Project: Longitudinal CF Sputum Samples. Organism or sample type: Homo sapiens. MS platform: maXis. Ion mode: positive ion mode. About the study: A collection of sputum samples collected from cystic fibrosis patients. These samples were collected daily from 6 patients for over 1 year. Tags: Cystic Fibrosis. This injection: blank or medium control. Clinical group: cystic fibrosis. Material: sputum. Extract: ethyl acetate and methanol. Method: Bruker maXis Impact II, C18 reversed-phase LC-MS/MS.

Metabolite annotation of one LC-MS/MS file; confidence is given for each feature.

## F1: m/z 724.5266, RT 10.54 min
724.5282: 999 C41H75NO7P+ (precursor)
361.2740: 821 C23H37O3+
364.2613: 506
362.2794: 305
583.5059: 298 C39H67O3+
484.2812: 194 C25H43NO6P+
584.5211: 189
184.0731: 170 C5H15NO4P+
279.2686: 161 C19H35O+
720.5912: 102
203.1777: 80 C15H23+
365.2570: 69
147.1142: 64
135.1154: 62 C10H15+
Interpretation: The ion is C41H75NO7P+. Likely class: Glycerophospholipids. Confidence 0.99.

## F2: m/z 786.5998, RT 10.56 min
184.0733: 999 C5H15NO4P+
605.5511: 316 C39H73O4+
786.6011: 157 C44H85NO8P+ (precursor)
606.5565: 117
784.5776: 98
185.0758: 58
352.2833: 45 C21H38NO3+
603.5367: 41 C39H71O4+
339.2914: 31
341.3011: 25
783.5881: 23
265.2520: 22
124.9963: 20
645.6152: 18
Interpretation: Fragments are those of a phosphatidylcholine. Mass fits PC 36:2, C44H84NO8P, as [M+H]+.

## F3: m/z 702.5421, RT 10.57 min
339.2908: 999
702.5446: 815 C39H77NO7P+ (precursor)
184.0729: 564 C5H15NO4P+
561.5319: 265 C34H74O3P+
364.2589: 252 C18H39NO4P+
340.2999: 200 C24H38N+
462.3040: 138
279.2725: 124
266.2814: 115 C18H36N+
562.5367: 101
81.0699: 91 C6H9+
185.0758: 83
308.2975: 83
95.0847: 81 C7H11+
Interpretation: The ion is C39H77NO7P+. Confidence 0.98.

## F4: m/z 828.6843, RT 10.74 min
184.0726: 999 C5H15NO4P+
828.6826: 533 C48H95NO7P+ (precursor)
826.6716: 92
185.0761: 50
825.6503: 46
824.6478: 34
186.0796: 20
124.9989: 15
825.5522: 14
86.0971: 14
825.9745: 13
826.5942: 11
Interpretation: ether phosphatidylcholine; PC O-40:2; C48H94NO7P; [M+H]+. Only the total of carbons and double bonds is known.

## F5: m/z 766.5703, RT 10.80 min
184.0730: 999 C5H15NO4P+
766.5749: 366 C44H81NO7P+ (precursor)
763.6080: 120
629.5606: 55 C38H78O4P+
762.5960: 54
764.5251: 52
185.0776: 50
124.9996: 43 C2H6O4P+
625.5168: 39
579.5241: 36
605.5548: 27
577.5020: 27
184.0056: 25
310.3239: 24
Interpretation: Level 3: PC O-36:5 | C44H80NO7P | [M+H]+.

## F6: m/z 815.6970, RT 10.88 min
184.0732: 999 C5H15NO4P+
815.7000: 294 C47H96N2O6P+ (precursor)
813.6722: 110
812.6505: 82
185.0768: 52
124.9994: 42 C2H6O4P+
629.5472: 35
811.6690: 33
812.5420: 30
813.5571: 29
339.2830: 27
186.0823: 26
813.7463: 25
264.2687: 24
Interpretation: Fragments are those of a sphingomyelin. Mass fits SM 42:1;O2, C47H95N2O6P, as [M+H]+. Sum composition; the individual chains are not resolved.

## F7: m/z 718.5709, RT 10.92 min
184.0727: 999 C5H15NO4P+
718.5702: 316 C40H81NO7P+ (precursor)
575.5059: 81 C37H67O4+
185.0773: 60
266.2816: 49 C18H36N+
361.2801: 34
577.5341: 33
411.2008: 28
364.2571: 23
309.3072: 22
137.0612: 20
147.1185: 20
129.0683: 19
199.1478: 19
Interpretation: ether phosphatidylcholine; PC O-32:1; C40H80NO7P; [M+H]+. Sum composition; the individual chains are not resolved.

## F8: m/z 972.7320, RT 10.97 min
264.2674: 999 C18H34N+
630.6181: 580 C42H80NO2+
954.7261: 239 C54H100NO12+ loss of H2O
631.6177: 200
265.2699: 197
648.6276: 185 C42H82NO3+
282.2791: 164 C18H36NO+
972.7387: 150 C54H102NO13+ (precursor)
612.6102: 109 C42H78NO+
955.7424: 107
252.2678: 93 C17H34N+
649.6310: 63
956.7340: 50
632.6305: 46 C42H82NO2+
Interpretation: Likely formula C54H101NO13 ([M+H]+, ion C54H102NO13+). Confidence 0.95.

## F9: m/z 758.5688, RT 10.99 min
184.0732: 999 C5H15NO4P+
758.5702: 657 C42H81NO8P+ (precursor)
185.0758: 44
619.6027: 37
124.9990: 30
756.5901: 25
339.2963: 24
755.5751: 21
420.3203: 17
576.4977: 13
620.6016: 13
313.2688: 12
615.5633: 11
421.3356: 11
Interpretation: Fragments are those of a phosphatidylcholine. Mass fits PC 34:2, C42H80NO8P, as [M+H]+.

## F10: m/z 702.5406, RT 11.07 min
339.2894: 999 C21H39O3+
702.5435: 952 C39H77NO7P+ (precursor)
364.2586: 412 C18H39NO4P+
699.4805: 366
184.0742: 334
340.2956: 261
561.5177: 166
699.9840: 141
562.5337: 134 C33H73NO3P+
266.2834: 112 C18H36N+
311.2542: 79
279.2679: 67 C19H35O+
135.1221: 65
365.2654: 56 C22H37O4+
Interpretation: The ion is C39H77NO7P+. Likely class: Glycerophospholipids. Confidence 1.00.

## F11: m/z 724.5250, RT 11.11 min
724.5277: 999 C39H76NNaO7P+ (precursor)
361.2735: 976
364.2619: 362
583.5108: 323
184.0730: 241
362.2745: 159
365.2657: 119
339.2918: 118
484.2818: 116 C23H44NNaO6P+
203.1789: 107 C15H23+
721.5936: 105
119.0852: 85 C9H11+
722.6016: 83
584.5155: 72
Interpretation: The ion is C39H76NNaO7P+. Likely class: Glycerophospholipids. This ion alone may not settle the call. Confidence 0.96.

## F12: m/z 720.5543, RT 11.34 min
184.0733: 999 C5H15NO4P+
720.5519: 250 C39H79NO8P+ (precursor)
718.5739: 219
361.2747: 105 C23H37O3+
364.2612: 62
185.0763: 43
583.5132: 36
117.0901: 27
125.0003: 27
279.2675: 25
484.2932: 21
577.5131: 21
603.5337: 21
175.1272: 20
Interpretation: phosphatidylcholine; PC 31:0; C39H78NO8P; [M+H]+. Only the total of carbons and double bonds is known.

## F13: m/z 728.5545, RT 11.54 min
728.5588: 999 C41H79NO7P+ (precursor)
184.0727: 964 C5H15NO4P+
726.5435: 793
585.5239: 727 C39H69O3+
339.2902: 647 C21H39O3+
587.5397: 353 C39H71O3+
586.5272: 345
337.2742: 318 C21H37O3+
725.5338: 266
390.2789: 248
392.2906: 200
588.5362: 169 C38H70NO3+
362.2755: 151
340.2905: 146
Interpretation: The ion is C41H79NO7P+. Likely class: Glycerophospholipids. Confidence 0.99.

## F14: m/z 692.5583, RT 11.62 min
184.0724: 999 C5H15NO4P+
692.5593: 414 C38H79NO7P+ (precursor)
185.0760: 86
124.9984: 48 C2H6O4P+
690.5387: 30
534.3959: 21
675.5969: 20
195.1422: 16
264.2745: 16
302.1970: 15
117.0886: 14
482.3723: 14
657.6799: 13
366.1350: 12
Interpretation: ether phosphatidylcholine; PC O-30:0; C38H78NO7P; [M+H]+. Only the total of carbons and double bonds is known.

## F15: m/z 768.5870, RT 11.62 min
184.0724: 999 C5H15NO4P+
768.5895: 223 C44H83NO7P+ (precursor)
766.5667: 53
124.9992: 35
629.5490: 31
185.0770: 30
707.5029: 22
389.3103: 22
146.9806: 19
627.5363: 19
631.5585: 17
339.2889: 15
630.5539: 12
709.5027: 12
Interpretation: ether phosphatidylcholine; PC O-36:4; C44H82NO7P; [M+H]+.

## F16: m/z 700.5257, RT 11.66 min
337.2747: 999 C21H37O3+
700.5265: 929 C39H75NO7P+ (precursor)
339.2907: 672
364.2610: 589
559.5081: 332 C37H67O3+
561.5236: 257 C37H69O3+
560.5146: 182 C33H71NO3P+
338.2800: 157
460.2808: 154 C23H43NO6P+
365.2637: 153
340.2916: 139
462.2960: 136 C23H45NO6P+
184.0723: 127 C5H15NO4P+
266.2838: 113 C18H36N+
Interpretation: The ion is C39H75NO7P+. Likely class: Glycerophospholipids. Confidence 1.00.

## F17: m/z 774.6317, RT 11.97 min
184.0729: 999 C5H15NO4P+
774.6272: 134 C44H89NO7P+ (precursor)
771.6111: 130
772.6090: 104
185.0750: 70
770.6091: 66
125.0001: 44 C2H6O4P+
772.5234: 16
117.0923: 14
771.5033: 13
186.0755: 12
591.5361: 11
361.2724: 10
Interpretation: Lipid: PC O-36:1 (C44H88NO7P, [M+H]+). Sum composition; the individual chains are not resolved.

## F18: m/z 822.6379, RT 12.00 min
184.0731: 999 C5H15NO4P+
822.6360: 175 C48H89NO7P+ (precursor)
185.0747: 73
819.6016: 37
125.0010: 31
820.6217: 30
818.7170: 22
818.5999: 21
146.9793: 19
759.5210: 17
819.7249: 14
85.1012: 12
765.5463: 12
Interpretation: Level 3: PC O-40:5 | C48H88NO7P | [M+H]+.

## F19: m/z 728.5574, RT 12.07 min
337.2739: 999 C21H37O3+
728.5552: 654 C41H79NO7P+ (precursor)
339.2907: 412
392.2927: 374
726.5377: 260
184.0731: 246 C5H15NO4P+
338.2751: 195
585.5208: 187 C39H69O3+
390.2765: 176
587.5427: 155 C39H71O3+
588.5492: 132
586.5294: 126 C35H73NO3P+
589.5522: 105 C39H73O3+
460.2835: 98 C23H43NO6P+
Interpretation: The ion is C41H79NO7P+. Likely class: Glycerophospholipids. Confidence 0.98.

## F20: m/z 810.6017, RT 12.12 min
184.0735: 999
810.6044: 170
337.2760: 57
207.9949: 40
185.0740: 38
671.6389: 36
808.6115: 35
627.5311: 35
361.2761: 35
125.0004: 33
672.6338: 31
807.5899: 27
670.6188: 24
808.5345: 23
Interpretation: Fragments are those of a phosphatidylcholine. Mass fits PC 38:4, C46H84NO8P, as [M+H]+. Only the total of carbons and double bonds is known.

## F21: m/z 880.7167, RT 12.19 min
184.0734: 999 C5H15NO4P+
880.7141: 233 C52H99NO7P+ (precursor)
878.7036: 212
876.6832: 99
185.0787: 73
877.6980: 48
124.9973: 35
184.0297: 28
605.5737: 26
818.6087: 20
817.6102: 19
627.5511: 19
603.5203: 18
672.6505: 17
Interpretation: [M+H]+ of PC O-44:4, C52H98NO7P (rule-based lipid annotation).

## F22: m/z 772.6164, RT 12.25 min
184.0728: 999 C5H15NO4P+
772.6207: 256 C44H87NO7P+ (precursor)
769.5910: 117
770.6042: 117
185.0753: 90
768.5876: 59
710.5128: 32
124.9985: 23
86.0967: 18
709.5065: 14
164.0060: 13
769.4877: 12
Interpretation: ether phosphatidylcholine; PC O-36:2; C44H86NO7P; [M+H]+.

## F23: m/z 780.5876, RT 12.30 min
184.0730: 999 C5H15NO4P+
780.5892: 345 C45H83NO7P+ (precursor)
777.6580: 196
361.2734: 174 C23H37O3+
776.6511: 124
185.0763: 120
639.5676: 107 C43H75O3+
420.3232: 95
778.5762: 80
362.2777: 69
640.5784: 67 C39H79NO3P+
592.5349: 62
777.5745: 60
339.2885: 58 C21H39O3+
Interpretation: The ion is C45H83NO7P+. Likely class: Glycerophospholipids. Confidence 0.97.

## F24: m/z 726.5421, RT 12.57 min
339.2875: 999 C21H39O3+
337.2727: 903 C21H37O3+
363.2905: 415 C23H39O3+
184.0729: 349 C5H15NO4P+
338.2738: 296
392.2928: 288
587.5369: 259 C39H71O3+
589.5474: 248
726.5469: 240 C41H77NO7P+ (precursor)
585.5225: 184 C39H69O3+
724.6241: 182
723.5931: 179
294.3163: 149 C20H40N+
340.2988: 137 C24H38N+
Interpretation: The ion is C41H77NO7P+. Confidence 0.99.

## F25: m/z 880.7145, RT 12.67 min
184.0728: 999 C5H15NO4P+
880.7153: 289 C52H99NO7P+ (precursor)
878.6992: 140
877.6852: 96
185.0784: 91
876.6813: 49
605.5460: 29
86.0953: 23
146.9795: 19
817.5952: 17
595.4756: 13
183.9984: 12
821.6690: 11
818.6015: 11
Interpretation: Level 3: PC O-44:4 | C52H98NO7P | [M+H]+.

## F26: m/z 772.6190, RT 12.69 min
184.0729: 999 C5H15NO4P+
772.6197: 214 C44H87NO7P+ (precursor)
770.6039: 178
185.0762: 56
124.9996: 34
627.5339: 21
769.5789: 20
628.5447: 19
186.0791: 15
768.5931: 12
Interpretation: [M+H]+ of PC O-36:2, C44H86NO7P (rule-based lipid annotation).

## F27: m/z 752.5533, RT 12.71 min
184.0734: 999 C5H15NO4P+
752.5604: 661 C43H79NO7P+ (precursor)
389.3052: 430 C25H41O3+
363.2882: 303 C23H39O3+
185.0769: 240
611.5357: 239 C41H71O3+
337.2731: 191 C21H37O3+
748.6129: 172
392.2905: 171
613.5599: 166
750.5463: 166
390.3105: 158
749.0081: 153
749.6129: 150
Interpretation: The ion is C43H79NO7P+. Confidence 0.98.

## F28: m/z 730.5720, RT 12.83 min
184.0726: 999 C5H15NO4P+
339.2899: 245 C21H39O3+
730.5737: 171 C41H81NO7P+ (precursor)
337.2740: 80 C21H37O3+
589.5528: 67 C39H73O3+
728.5560: 66
392.2924: 66
340.2919: 45
307.2978: 41 C21H39O+
590.5577: 37
185.0742: 34
124.9993: 30
587.5345: 28
462.2964: 28
Interpretation: The ion is C41H81NO7P+. Confidence 0.91.

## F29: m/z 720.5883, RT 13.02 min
184.0732: 999 C5H15NO4P+
720.5885: 344 C40H83NO7P+ (precursor)
577.5303: 150 C34H74O4P+
718.5455: 89
578.5181: 88
718.5870: 65
124.9999: 47 C2H6O4P+
339.2884: 46 C21H39O3+
185.0708: 38
340.2875: 37
576.5527: 31
215.1413: 29
312.2508: 29
282.2765: 27
Interpretation: ether phosphatidylcholine; PC O-32:0; C40H82NO7P; [M+H]+. Only the total of carbons and double bonds is known.

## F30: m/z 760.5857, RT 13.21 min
184.0728: 999 C5H15NO4P+
760.5847: 490 C42H83NO8P+ (precursor)
185.0751: 62
125.0000: 34
758.6058: 26
339.2879: 16
619.6075: 13
86.0960: 12
420.3284: 11
Interpretation: phosphatidylcholine; PC 34:1; C42H82NO8P; [M+H]+. Only the total of carbons and double bonds is known.
